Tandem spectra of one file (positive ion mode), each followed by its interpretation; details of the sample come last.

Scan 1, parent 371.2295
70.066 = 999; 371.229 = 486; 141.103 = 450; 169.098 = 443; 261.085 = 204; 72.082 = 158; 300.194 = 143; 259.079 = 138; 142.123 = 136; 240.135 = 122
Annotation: Ion C17H31N4O5+, likely [M+H]+ of C17H30N4O5; structure open. Class: Polypeptides. Estimated probability 0.98. RT = 6.9 min.
Fragment ions: m/z 371.229 precursor; m/z 300.194 C14H26N3O4+ loss of C3H5NO; m/z 240.135 C11H18N3O3+; m/z 169.098 C8H13N2O2+; m/z 142.123 C8H16NO+; m/z 141.103 C7H13N2O+; m/z 72.082 C4H10N+; m/z 70.066 C4H8N+
Structure candidates for C17H30N4O5 [M+H]+, most likely first: CC(C)CC(NC(=O)C(C)NC(=O)C1CCCN1C(=O)C(C)N)C(=O)O (in silico) 0.07; CCC(C)C(NC(=O)C(C)NC(=O)C1CCCN1C(=O)C(C)N)C(=O)O (in silico) 0.07; none of these 0.86

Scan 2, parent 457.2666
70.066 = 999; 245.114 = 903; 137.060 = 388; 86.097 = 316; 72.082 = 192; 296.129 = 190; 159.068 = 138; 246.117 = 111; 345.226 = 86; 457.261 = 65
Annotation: Ion C21H37N4O7+, likely [M+H]+ of C21H36N4O7; structure open. Estimated probability 0.99. RT = 6.3 min.
Fragment ions: m/z 296.129 C18H18NO3+; m/z 245.114 C10H17N2O5+; m/z 159.068 C8H7N4+; m/z 137.060 C8H9O2+; m/z 86.097 C5H12N+; m/z 72.082 C4H10N+; m/z 70.066 C4H8N+

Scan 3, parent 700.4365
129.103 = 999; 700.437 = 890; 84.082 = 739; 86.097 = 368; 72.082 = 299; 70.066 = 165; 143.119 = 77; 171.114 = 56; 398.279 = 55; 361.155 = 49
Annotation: Ion C31H58N9O9+, likely [M+H]+ of C31H57N9O9; structure open. Class: Carboxylic acids and derivatives. Estimated probability 0.97. RT = 6.8 min.
Fragment ions: m/z 700.437 precursor; m/z 398.279 C19H36N5O4+; m/z 171.114 C8H15N2O2+; m/z 143.119 C7H15N2O+; m/z 129.103 C6H13N2O+; m/z 86.097 C5H12N+; m/z 84.082 C5H10N+; m/z 72.082 C4H10N+; m/z 70.066 C4H8N+

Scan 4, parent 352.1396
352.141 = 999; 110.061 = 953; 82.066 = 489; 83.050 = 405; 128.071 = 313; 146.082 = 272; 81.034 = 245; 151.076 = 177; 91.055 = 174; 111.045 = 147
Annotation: Ion formula probably C17H22NO7+. Estimated probability 0.79. RT = 6.8 min.
Fragment ions: m/z 352.141 precursor; m/z 151.076 C9H11O2+; m/z 146.082 C6H12NO3+; m/z 128.071 C6H10NO2+; m/z 111.045 C6H7O2+; m/z 110.061 C6H8NO+; m/z 91.055 C7H7+; m/z 83.050 C5H7O+; m/z 82.066 C5H8N+; m/z 81.034 C5H5O+

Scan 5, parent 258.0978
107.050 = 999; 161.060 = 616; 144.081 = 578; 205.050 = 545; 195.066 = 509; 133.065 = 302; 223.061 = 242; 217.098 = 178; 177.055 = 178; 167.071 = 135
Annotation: Ion formula C11H16NO6+; adduct and structure open. Estimated probability 0.99. RT = 6.4 min.
Fragment ions: m/z 223.061 C11H11O5+ loss of H2O + NH3; m/z 205.050 C11H9O4+ loss of 2 H2O + NH3; m/z 195.066 C10H11O4+ loss of CH5NO2; m/z 177.055 C10H9O3+ loss of CH7NO3; m/z 167.071 C9H11O3+ loss of C2H5NO3; m/z 161.060 C10H9O2+ loss of CH7NO4; m/z 133.065 C9H9O+; m/z 107.050 C7H7O+

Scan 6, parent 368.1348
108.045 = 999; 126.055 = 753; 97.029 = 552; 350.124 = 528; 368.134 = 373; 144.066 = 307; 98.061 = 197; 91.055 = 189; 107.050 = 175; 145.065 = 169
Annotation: Ion formula C17H22NO8+; adduct and structure open. Estimated probability 0.95. RT = 6.5 min.
Fragment ions: m/z 368.134 precursor; m/z 145.065 C10H9O+; m/z 144.066 C6H10NO3+; m/z 126.055 C6H8NO2+; m/z 108.045 C6H6NO+; m/z 107.050 C7H7O+; m/z 98.061 C5H8NO+; m/z 97.029 C5H5O2+; m/z 91.055 C7H7+

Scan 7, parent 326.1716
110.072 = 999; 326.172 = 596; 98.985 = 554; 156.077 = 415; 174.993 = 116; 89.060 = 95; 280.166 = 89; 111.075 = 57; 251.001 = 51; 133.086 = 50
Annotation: Ion C15H24N3O5+, likely [M+H]+ of C15H23N3O5; structure open. Class: Carboxylic acids and derivatives. Estimated probability 1.00. RT = 6.6 min.
Fragment ions: m/z 326.172 precursor; m/z 280.166 C14H22N3O3+ loss of CH2O2; m/z 156.077 C6H10N3O2+; m/z 133.086 C6H13O3+; m/z 110.072 C5H8N3+; m/z 89.060 C4H9O2+
Structure candidates for C15H23N3O5 [M+H]+, most likely first: O=C(O)CCCCCCCC(=O)NC(Cc1cnc[nH]1)C(=O)O (in silico) 0.13; none of these 0.87

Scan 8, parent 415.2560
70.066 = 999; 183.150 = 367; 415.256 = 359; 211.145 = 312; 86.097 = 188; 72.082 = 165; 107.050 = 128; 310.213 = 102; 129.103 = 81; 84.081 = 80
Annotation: Ion C19H35N4O6+, likely [M+H]+ of C19H34N4O6; structure open. Class: Polypeptides. Estimated probability 0.97. RT = 6.3 min.
Fragment ions: m/z 415.256 precursor; m/z 310.213 C16H28N3O3+; m/z 211.145 C11H19N2O2+; m/z 183.150 C10H19N2O+; m/z 129.103 C6H13N2O+; m/z 107.050 C7H7O+; m/z 86.097 C5H12N+; m/z 84.081 C5H10N+; m/z 72.082 C4H10N+; m/z 70.066 C4H8N+
Structure candidates for C19H34N4O6 [M+H]+, most likely first: CCC(C)C(NC(=O)C1CCCN1)C(=O)NC(C(=O)NC(CO)C(=O)O)C(C)C (in silico) 0.12; CC(C)CC(NC(=O)C1CCCN1)C(=O)NC(C(=O)NC(CO)C(=O)O)C(C)C (in silico) 0.05; none of these 0.83

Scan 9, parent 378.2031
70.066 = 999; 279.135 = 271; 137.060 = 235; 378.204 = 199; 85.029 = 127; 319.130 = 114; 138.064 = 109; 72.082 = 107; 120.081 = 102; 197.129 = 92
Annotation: Ion C19H28N3O5+, likely [M+H]+ of C19H27N3O5; structure open. Estimated probability 1.00. RT = 6.4 min.
Fragment ions: m/z 378.204 precursor; m/z 319.130 C16H19N2O5+ loss of C3H9N; m/z 279.135 C14H19N2O4+ loss of C5H9NO; m/z 197.129 C10H17N2O2+; m/z 137.060 C8H9O2+; m/z 120.081 C8H10N+; m/z 85.029 C4H5O2+; m/z 72.082 C4H10N+; m/z 70.066 C4H8N+

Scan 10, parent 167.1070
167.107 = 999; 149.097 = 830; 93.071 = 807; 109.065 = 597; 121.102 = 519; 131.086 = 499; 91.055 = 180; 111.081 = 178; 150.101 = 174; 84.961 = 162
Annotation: Ion formula C10H15O2+; adduct and structure open. Possibly formed in the source. Estimated probability 1.00. RT = 6.9 min.
Fragment ions: m/z 167.107 precursor; m/z 149.097 C10H13O+ loss of H2O; m/z 131.086 C10H11+ loss of 2 H2O; m/z 121.102 C9H13+ loss of CH2O2; m/z 111.081 C7H11O+ loss of C3H4O; m/z 109.065 C7H9O+ loss of C3H6O; m/z 93.071 C7H9+ loss of C3H6O2; m/z 91.055 C7H7+ loss of C3H8O2

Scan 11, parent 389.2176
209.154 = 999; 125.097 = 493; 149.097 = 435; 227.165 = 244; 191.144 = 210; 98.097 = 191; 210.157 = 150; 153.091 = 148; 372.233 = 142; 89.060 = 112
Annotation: Ion C19H33O8+, likely [M+H]+ of C19H32O8; structure open. Class: Fatty Acyls. Estimated probability 0.95. RT = 7.3 min.
Fragment ions: m/z 227.165 C13H23O3+; m/z 209.154 C13H21O2+; m/z 191.144 C13H19O+; m/z 153.091 C9H13O2+; m/z 149.097 C10H13O+; m/z 125.097 C8H13O+; m/z 89.060 C4H9O2+

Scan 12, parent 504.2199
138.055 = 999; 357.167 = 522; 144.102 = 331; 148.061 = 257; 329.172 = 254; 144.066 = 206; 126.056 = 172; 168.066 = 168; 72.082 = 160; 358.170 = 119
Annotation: Ion C21H34N3O11+, likely [M+H]+ of C21H33N3O11; structure open. Class: Carboxylic acids and derivatives. Estimated probability 0.91. RT = 7.2 min.
Fragment ions: m/z 357.167 C16H25N2O7+; m/z 329.172 C15H25N2O6+; m/z 168.066 C8H10NO3+; m/z 148.061 C5H10NO4+; m/z 144.102 C7H14NO2+; m/z 144.066 C6H10NO3+; m/z 138.055 C7H8NO2+; m/z 126.056 C6H8NO2+; m/z 72.082 C4H10N+
Structure candidates for C21H33N3O11 [M+H]+, most likely first: CC(=O)NC1C2OCC(O2)C(O)C1OC(C)C(=O)NC(C(=O)NC(CCC(=O)O)C(=O)O)C(C)C (in silico) 0.14; none of these 0.86

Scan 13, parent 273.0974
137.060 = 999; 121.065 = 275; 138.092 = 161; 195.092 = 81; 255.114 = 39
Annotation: Ion C12H17O7+, likely [M+H]+ of C12H16O7; structure open. Estimated probability 0.94. RT = 7.1 min.
Fragment ions: m/z 137.060 C8H9O2+; m/z 121.065 C8H9O+

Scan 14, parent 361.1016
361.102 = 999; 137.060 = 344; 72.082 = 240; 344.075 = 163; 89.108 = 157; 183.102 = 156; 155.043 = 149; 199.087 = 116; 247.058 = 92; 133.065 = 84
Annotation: Ion C15H18N2NaO7+, likely [M+Na]+ of C15H18N2O7; structure open. Estimated probability 0.92. RT = 7.1 min.
Fragment ions: m/z 361.102 precursor; m/z 199.087 C12H11N2O+; m/z 183.102 C10H15O3+; m/z 155.043 C4H8N2NaO3+; m/z 137.060 C8H9O2+; m/z 133.065 C9H9O+; m/z 89.108 C4H13N2+; m/z 72.082 C4H10N+

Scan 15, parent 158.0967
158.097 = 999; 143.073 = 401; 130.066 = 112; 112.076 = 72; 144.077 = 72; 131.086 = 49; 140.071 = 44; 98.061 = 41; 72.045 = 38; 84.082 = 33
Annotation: Ion formula C11H12N+; adduct and structure open. Possibly formed in the source. Estimated probability 0.94. RT = 6.9 min.
Fragment ions: m/z 158.097 precursor; m/z 143.073 C10H9N+•; m/z 131.086 C10H11+ loss of HCN; m/z 130.066 C9H8N+ loss of C2H4

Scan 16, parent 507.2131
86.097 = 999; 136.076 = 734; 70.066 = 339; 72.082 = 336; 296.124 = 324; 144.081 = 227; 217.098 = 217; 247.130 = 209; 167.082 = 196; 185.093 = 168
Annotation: Ion C20H35N4O9S+, likely [M+H]+ of C20H34N4O9S; structure open. Estimated probability 0.96. RT = 6.5 min.
Fragment ions: m/z 247.130 C10H19N2O5+; m/z 217.098 C12H13N2O2+; m/z 185.093 C8H13N2O3+; m/z 167.082 C8H11N2O2+; m/z 144.081 C10H10N+; m/z 136.076 C8H10NO+; m/z 86.097 C5H12N+; m/z 72.082 C4H10N+; m/z 70.066 C4H8N+

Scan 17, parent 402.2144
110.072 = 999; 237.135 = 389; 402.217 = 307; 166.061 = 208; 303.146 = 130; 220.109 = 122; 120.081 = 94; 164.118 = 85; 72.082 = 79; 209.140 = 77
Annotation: Ion C20H28N5O4+, likely [M+H]+ of C20H27N5O4; structure open. Class: Polypeptides. Estimated probability 0.98. RT = 6.7 min.
Fragment ions: m/z 402.217 precursor; m/z 303.146 C15H19N4O3+ loss of C5H9NO; m/z 237.135 C11H17N4O2+; m/z 220.109 C11H14N3O2+; m/z 209.140 C10H17N4O+; m/z 166.061 C7H8N3O2+; m/z 164.118 C9H14N3+; m/z 120.081 C8H10N+; m/z 110.072 C5H8N3+; m/z 72.082 C4H10N+
Structure candidates for C20H27N5O4 [M+H]+, most likely first: CC(C)C(N)C(=O)NC(Cc1cnc[nH]1)C(=O)NC(Cc1ccccc1)C(=O)O 0.57; none of these 0.43

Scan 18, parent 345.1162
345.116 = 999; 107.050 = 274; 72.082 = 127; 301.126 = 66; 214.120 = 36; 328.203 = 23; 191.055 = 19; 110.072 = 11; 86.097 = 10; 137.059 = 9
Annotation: Ion C13H22NaO9+, likely [M+Na]+ of C13H22O9; structure open. Another ion of the same compound would help confirm this. Estimated probability 0.92. RT = 7.1 min.
Fragment ions: m/z 345.116 precursor; m/z 191.055 C7H11O6+; m/z 107.050 C7H7O+

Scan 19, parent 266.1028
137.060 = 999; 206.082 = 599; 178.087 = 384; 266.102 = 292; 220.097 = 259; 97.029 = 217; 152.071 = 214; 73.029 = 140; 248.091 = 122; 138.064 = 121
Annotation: Ion formula C13H16NO5+; adduct and structure open. Estimated probability 0.99. RT = 6.5 min.
Fragment ions: m/z 266.102 precursor; m/z 220.097 C12H14NO3+ loss of CH2O2; m/z 206.082 C11H12NO3+ loss of C2H4O2; m/z 178.087 C10H12NO2+ loss of C3H4O3; m/z 152.071 C8H10NO2+; m/z 137.060 C8H9O2+; m/z 97.029 C5H5O2+; m/z 73.029 C3H5O2+

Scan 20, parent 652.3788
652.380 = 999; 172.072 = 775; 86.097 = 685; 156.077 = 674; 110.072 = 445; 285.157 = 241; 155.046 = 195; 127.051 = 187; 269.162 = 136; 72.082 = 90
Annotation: Ion C29H50N9O8+, likely [M+H]+ of C29H49N9O8; structure open. Estimated probability 0.99. RT = 7.1 min.
Fragment ions: m/z 652.380 precursor; m/z 172.072 C6H10N3O3+; m/z 156.077 C6H10N3O2+; m/z 155.046 C6H7N2O3+; m/z 127.051 C5H7N2O2+; m/z 110.072 C5H8N3+; m/z 86.097 C5H12N+; m/z 72.082 C4H10N+

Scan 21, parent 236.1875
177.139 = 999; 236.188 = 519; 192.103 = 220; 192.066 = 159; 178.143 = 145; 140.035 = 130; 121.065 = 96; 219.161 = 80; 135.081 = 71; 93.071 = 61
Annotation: Ion C12H22N5+, likely [M+H]+ of C12H21N5; structure open. Estimated probability 0.96. RT = 6.3 min.
Fragment ions: m/z 236.188 precursor; m/z 219.161 C12H19N4+ loss of NH3; m/z 177.139 C11H17N2+ loss of CH5N3; m/z 93.071 C7H9+

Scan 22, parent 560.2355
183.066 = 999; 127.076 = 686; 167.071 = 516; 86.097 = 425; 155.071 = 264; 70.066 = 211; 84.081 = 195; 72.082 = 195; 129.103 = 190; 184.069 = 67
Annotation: Ion formula C25H38NO13+; adduct and structure open. Estimated probability 1.00. RT = 7.0 min.
Fragment ions: m/z 183.066 C9H11O4+; m/z 167.071 C9H11O3+; m/z 155.071 C8H11O3+; m/z 127.076 C7H11O2+

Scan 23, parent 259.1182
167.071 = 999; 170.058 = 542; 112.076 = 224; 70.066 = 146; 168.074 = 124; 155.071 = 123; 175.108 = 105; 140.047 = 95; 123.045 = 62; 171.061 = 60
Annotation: C12H19O6+ fits the precursor and fragments; [M+H]+ of C12H18O6. Structure not assigned. RT = 6.3 min.
Fragment ions: m/z 170.058 C8H10O4+•; m/z 167.071 C9H11O3+ loss of C3H8O3; m/z 155.071 C8H11O3+; m/z 123.045 C7H7O2+

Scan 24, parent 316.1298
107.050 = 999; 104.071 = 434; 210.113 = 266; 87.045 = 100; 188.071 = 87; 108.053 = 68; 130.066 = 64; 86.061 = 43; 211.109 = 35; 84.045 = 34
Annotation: Ion C16H18N3O4+, likely [M+H]+ of C16H17N3O4; structure open. Class: Carboxylic acids and derivatives. Estimated probability 0.85. RT = 6.9 min.
Fragment ions: m/z 188.071 C11H10NO2+; m/z 130.066 C9H8N+; m/z 107.050 C7H7O+; m/z 104.071 C4H10NO2+; m/z 87.045 C4H7O2+; m/z 86.061 C4H8NO+

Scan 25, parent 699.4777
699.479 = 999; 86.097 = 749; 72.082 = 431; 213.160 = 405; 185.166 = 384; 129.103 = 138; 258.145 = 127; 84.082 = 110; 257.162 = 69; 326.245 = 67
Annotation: Ion C33H63N8O8+, likely [M+H]+ of C33H62N8O8; structure open. Class: Carboxylic acids and derivatives. Estimated probability 0.98. RT = 7.1 min.
Fragment ions: m/z 699.479 precursor; m/z 326.245 C17H32N3O3+; m/z 258.145 C9H18N6O3+•; m/z 257.162 C11H21N4O3+; m/z 213.160 C11H21N2O2+; m/z 185.166 C10H21N2O+; m/z 129.103 C6H13N2O+; m/z 86.097 C5H12N+; m/z 84.082 C5H10N+; m/z 72.082 C4H10N+

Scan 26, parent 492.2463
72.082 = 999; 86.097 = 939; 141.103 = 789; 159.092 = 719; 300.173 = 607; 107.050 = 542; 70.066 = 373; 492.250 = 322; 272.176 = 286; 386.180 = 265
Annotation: Ion C23H34N5O7+, likely [M+H]+ of C23H33N5O7; structure open. Class: Polypeptides. Estimated probability 0.96. RT = 6.9 min.
Fragment ions: m/z 492.250 precursor; m/z 300.173 C17H22N3O2+; m/z 159.092 C10H11N2+; m/z 141.103 C7H13N2O+; m/z 107.050 C7H7O+; m/z 86.097 C5H12N+; m/z 72.082 C4H10N+; m/z 70.066 C4H8N+
Structure candidates for C23H33N5O7 [M+H]+, most likely first: CCC(C)C(N)C(=O)NC(Cc1c[nH]c2ccccc12)C(=O)NC(CO)C(=O)NC(CO)C(=O)O (in silico) 0.17; none of these 0.83

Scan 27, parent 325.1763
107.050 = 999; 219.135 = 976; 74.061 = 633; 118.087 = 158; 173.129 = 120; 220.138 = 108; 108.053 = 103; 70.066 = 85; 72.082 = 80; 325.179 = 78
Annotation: Ion C16H25N2O5+, likely [M+H]+ of C16H24N2O5; structure open. Estimated probability 0.99. RT = 6.9 min.
Fragment ions: m/z 325.179 precursor; m/z 219.135 C9H19N2O4+; m/z 173.129 C8H17N2O2+; m/z 118.087 C5H12NO2+; m/z 107.050 C7H7O+; m/z 74.061 C3H8NO+; m/z 72.082 C4H10N+; m/z 70.066 C4H8N+

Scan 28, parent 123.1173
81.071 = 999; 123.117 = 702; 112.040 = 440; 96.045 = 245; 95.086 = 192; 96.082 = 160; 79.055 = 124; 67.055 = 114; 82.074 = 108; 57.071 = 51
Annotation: Ion formula C9H15+; adduct and structure open. Possibly formed in the source. Estimated probability 0.95. RT = 7.0 min.
Fragment ions: m/z 123.117 precursor; m/z 95.086 C7H11+ loss of C2H4; m/z 81.071 C6H9+ loss of C3H6; m/z 79.055 C6H7+ loss of C3H8; m/z 67.055 C5H7+ loss of C4H8; m/z 57.071 C4H9+ loss of C5H6

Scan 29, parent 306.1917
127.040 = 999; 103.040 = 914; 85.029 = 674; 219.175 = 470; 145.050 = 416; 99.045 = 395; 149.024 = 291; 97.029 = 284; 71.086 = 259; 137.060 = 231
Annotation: Ion formula C14H28NO6+; adduct and structure open. Estimated probability 0.99. RT = 6.3 min.
Fragment ions: m/z 149.024 C8H5O3+; m/z 145.050 C6H9O4+; m/z 137.060 C8H9O2+; m/z 127.040 C6H7O3+; m/z 103.040 C4H7O3+; m/z 99.045 C5H7O2+; m/z 97.029 C5H5O2+; m/z 85.029 C4H5O2+; m/z 71.086 C5H11+

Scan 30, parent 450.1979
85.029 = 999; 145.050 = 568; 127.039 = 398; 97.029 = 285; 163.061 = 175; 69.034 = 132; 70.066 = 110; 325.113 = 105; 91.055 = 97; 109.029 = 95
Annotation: Ion formula C19H32NO11+; adduct and structure open. Estimated probability 1.00. RT = 7.0 min.
Fragment ions: m/z 163.061 C6H11O5+; m/z 145.050 C6H9O4+; m/z 127.039 C6H7O3+; m/z 109.029 C6H5O2+; m/z 97.029 C5H5O2+; m/z 91.055 C7H7+; m/z 85.029 C4H5O2+; m/z 69.034 C4H5O+

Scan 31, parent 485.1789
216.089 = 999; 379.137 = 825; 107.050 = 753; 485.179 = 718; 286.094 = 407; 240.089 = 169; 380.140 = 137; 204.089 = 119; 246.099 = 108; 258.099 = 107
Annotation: No confident match or formula. RT = 6.7 min

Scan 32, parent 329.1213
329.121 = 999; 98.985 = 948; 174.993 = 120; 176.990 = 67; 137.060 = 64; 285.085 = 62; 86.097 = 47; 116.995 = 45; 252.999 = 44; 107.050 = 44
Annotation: Ion C13H22NaO8+, likely [M+Na]+ of C13H22O8; structure open. Another ion of the same compound would help confirm this. Estimated probability 0.92. RT = 6.6 min.
Fragment ions: m/z 329.121 precursor; m/z 137.060 C8H9O2+; m/z 107.050 C7H7O+

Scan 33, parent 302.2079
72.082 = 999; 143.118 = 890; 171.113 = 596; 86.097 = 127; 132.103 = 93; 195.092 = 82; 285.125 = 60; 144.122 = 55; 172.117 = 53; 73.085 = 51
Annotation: Ion C14H28N3O4+, likely [M+H]+ of C14H27N3O4; structure open. Estimated probability 0.98. RT = 7.0 min.
Fragment ions: m/z 171.113 C8H15N2O2+; m/z 143.118 C7H15N2O+; m/z 132.103 C6H14NO2+; m/z 86.097 C5H12N+; m/z 72.082 C4H10N+
Structure candidates for C14H27N3O4 [M+H]+, most likely first: Ala-Val-Ile, CCC(C)C(NC(=O)C(NC(=O)C(C)N)C(C)C)C(=O)O 0.09; Ala-Val-Leu, CC(C)CC(NC(=O)C(NC(=O)C(C)N)C(C)C)C(=O)O 0.09; none of these 0.82

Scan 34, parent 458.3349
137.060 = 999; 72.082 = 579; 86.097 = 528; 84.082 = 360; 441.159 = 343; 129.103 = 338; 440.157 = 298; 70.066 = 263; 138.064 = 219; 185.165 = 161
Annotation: Ion C22H44N5O5+, likely [M+H]+ of C22H43N5O5; structure open. Estimated probability 0.95. RT = 7.2 min.
Fragment ions: m/z 185.165 C10H21N2O+; m/z 137.060 C8H9O2+; m/z 129.103 C6H13N2O+; m/z 86.097 C5H12N+; m/z 84.082 C5H10N+; m/z 72.082 C4H10N+; m/z 70.066 C4H8N+

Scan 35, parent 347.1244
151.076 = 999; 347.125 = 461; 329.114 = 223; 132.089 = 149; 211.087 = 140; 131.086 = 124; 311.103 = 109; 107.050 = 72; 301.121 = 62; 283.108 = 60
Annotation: Ion C17H19N2O6+, likely [M+H]+ of C17H18N2O6; structure open. Estimated probability 0.93. RT = 6.8 min.
Fragment ions: m/z 347.125 precursor; m/z 329.114 C17H17N2O5+ loss of H2O; m/z 311.103 C17H15N2O4+ loss of 2 H2O; m/z 301.121 C16H17N2O4+ loss of CH2O2; m/z 211.087 C13H11N2O+; m/z 151.076 C9H11O2+; m/z 131.086 C10H11+; m/z 107.050 C7H7O+

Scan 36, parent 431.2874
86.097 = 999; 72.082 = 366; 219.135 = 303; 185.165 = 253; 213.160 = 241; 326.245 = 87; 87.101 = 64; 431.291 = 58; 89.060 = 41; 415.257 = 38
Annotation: Ion C20H39N4O6+, likely [M+H]+ of C20H38N4O6; structure open. Class: Polypeptides. Estimated probability 0.97. RT = 7.1 min.
Fragment ions: m/z 431.291 precursor; m/z 219.135 C9H19N2O4+; m/z 213.160 C11H21N2O2+; m/z 185.165 C10H21N2O+; m/z 89.060 C4H9O2+; m/z 86.097 C5H12N+; m/z 72.082 C4H10N+

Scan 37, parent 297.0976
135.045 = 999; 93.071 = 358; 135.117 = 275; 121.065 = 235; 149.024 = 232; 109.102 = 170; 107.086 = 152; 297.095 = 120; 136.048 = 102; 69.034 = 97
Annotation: Ion formula C14H17O7+; adduct and structure open. Estimated probability 0.99. RT = 6.4 min.
Fragment ions: m/z 297.095 precursor; m/z 149.024 C8H5O3+; m/z 135.117 C10H15+; m/z 135.045 C8H7O2+; m/z 121.065 C8H9O+; m/z 109.102 C8H13+; m/z 107.086 C8H11+; m/z 93.071 C7H9+; m/z 69.034 C4H5O+

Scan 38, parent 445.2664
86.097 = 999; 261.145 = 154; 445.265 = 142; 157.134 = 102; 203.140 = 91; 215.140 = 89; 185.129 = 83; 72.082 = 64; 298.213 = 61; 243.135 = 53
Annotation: Ion C20H37N4O7+, likely [M+H]+ of C20H36N4O7; structure open. Estimated probability 0.97. RT = 7.3 min.
Fragment ions: m/z 445.265 precursor; m/z 298.213 C15H28N3O3+; m/z 261.145 C11H21N2O5+; m/z 243.135 C11H19N2O4+; m/z 215.140 C10H19N2O3+; m/z 203.140 C9H19N2O3+; m/z 185.129 C9H17N2O2+; m/z 157.134 C8H17N2O+; m/z 86.097 C5H12N+; m/z 72.082 C4H10N+

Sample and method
Organism or sample type: Cyrtopodium glutiniferum
Mass spectrometer: Q Exactive Plus
Preparation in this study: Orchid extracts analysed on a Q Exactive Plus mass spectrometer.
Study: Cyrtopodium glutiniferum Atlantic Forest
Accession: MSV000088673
